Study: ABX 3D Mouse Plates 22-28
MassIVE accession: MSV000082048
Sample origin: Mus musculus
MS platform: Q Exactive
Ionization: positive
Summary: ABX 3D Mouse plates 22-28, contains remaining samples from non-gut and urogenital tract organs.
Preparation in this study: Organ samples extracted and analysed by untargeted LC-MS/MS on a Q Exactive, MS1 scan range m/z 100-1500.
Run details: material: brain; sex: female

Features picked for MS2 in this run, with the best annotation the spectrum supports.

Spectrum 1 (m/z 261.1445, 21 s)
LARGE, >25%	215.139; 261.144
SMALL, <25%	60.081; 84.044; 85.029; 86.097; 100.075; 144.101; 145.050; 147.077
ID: The ion is C11H21N2O5+.
Annotated peaks: m/z 60.081 C3H10N+; m/z 84.044 C4H6NO+ (loss of C7H15NO4); m/z 85.029 C4H5O2+ (loss of C7H16N2O3); m/z 86.097 C5H12N+ (loss of C6H9NO5); m/z 100.075 C5H10NO+ (loss of C6H11NO4); m/z 144.101 C7H14NO2+ (loss of C4H7NO3); m/z 145.050 C6H9O4+ (loss of C5H12N2O); m/z 147.077 C5H11N2O3+ (loss of C6H10O2); m/z 215.139 C10H19N2O3+ (loss of CH2O2); m/z 261.144 C11H21N2O5+ precursor

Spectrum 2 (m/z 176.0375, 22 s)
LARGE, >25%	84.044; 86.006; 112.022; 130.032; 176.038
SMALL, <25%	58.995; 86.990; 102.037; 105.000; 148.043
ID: The ion is C6H10NO3S+. Class: Carboxylic acids and derivatives.
Annotated peaks: m/z 58.995 C2H3S+ (loss of C4H7NO3); m/z 84.044 C4H6NO+ (loss of C2H4O2S); m/z 86.006 C3H4NS+ (loss of C3H6O3); m/z 86.990 C3H3OS+ (loss of C3H7NO2); m/z 102.037 C4H8NS+ (loss of C2H2O3); m/z 105.000 C3H5O2S+ (loss of C3H5NO); m/z 112.022 C5H6NS+ (loss of CH2O2 + H2O); m/z 130.032 C5H8NOS+ (loss of CH2O2); m/z 148.043 C5H10NO2S+ (loss of CO); m/z 176.038 C6H10NO3S+ precursor
Candidates, with the chance of each: 2-acetyl-1,3-thiazolidine-4-carboxylic acid, CC(=O)C1NC(C(=O)O)CS1 as [M+H]+: 0.35; 2-(1,2-dihydroxyethyl)-1,3-thiazolidine-4-carboxylic acid, O=C(O)C1CSC(C(O)CO)N1 as [M+H-H2O]+: 0.04; O=CCC1NC(C(=O)O)CS1 as [M+H]+ (in silico): 0.03; none of these: 0.58

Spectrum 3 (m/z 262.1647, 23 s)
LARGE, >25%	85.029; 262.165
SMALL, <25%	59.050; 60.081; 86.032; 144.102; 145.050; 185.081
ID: Level 3: CAR 5:0;O | C12H23NO5 | [M+H]+.
Annotated peaks: m/z 59.050 C3H7O+; m/z 60.081 C3H10N+; m/z 85.029 C4H5O2+ (loss of C8H19NO3); m/z 145.050 C6H9O4+ (loss of C6H15NO); m/z 262.165 C12H24NO5+ precursor

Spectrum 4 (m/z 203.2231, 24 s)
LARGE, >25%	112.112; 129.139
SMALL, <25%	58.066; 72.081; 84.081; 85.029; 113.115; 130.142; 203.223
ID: Neutral formula C10H26N4 ([M+H]+); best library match Spermine, SMILES NCCCNCCCCNCCCN. Compound class: Organonitrogen compounds.
Annotated peaks: m/z 58.066 C3H8N+ (loss of C7H19N3); m/z 72.081 C4H10N+ (loss of C6H17N3); m/z 84.081 C5H10N+ (loss of C5H17N3); m/z 129.139 C7H17N2+ (loss of C3H10N2); m/z 203.223 C10H27N4+ precursor

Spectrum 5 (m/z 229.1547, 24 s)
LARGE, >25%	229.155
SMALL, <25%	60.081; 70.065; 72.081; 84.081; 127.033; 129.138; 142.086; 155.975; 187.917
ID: The ion is C11H21N2O3+.
Annotated peaks: m/z 60.081 C3H10N+ (loss of C8H11NO3); m/z 70.065 C4H8N+ (loss of C7H13NO3); m/z 72.081 C4H10N+ (loss of C7H11NO3); m/z 84.081 C5H10N+ (loss of C6H11NO3); m/z 129.138 C7H17N2+ (loss of C4H4O3); m/z 142.086 C7H12NO2+ (loss of C4H9NO); m/z 229.155 C11H21N2O3+ precursor
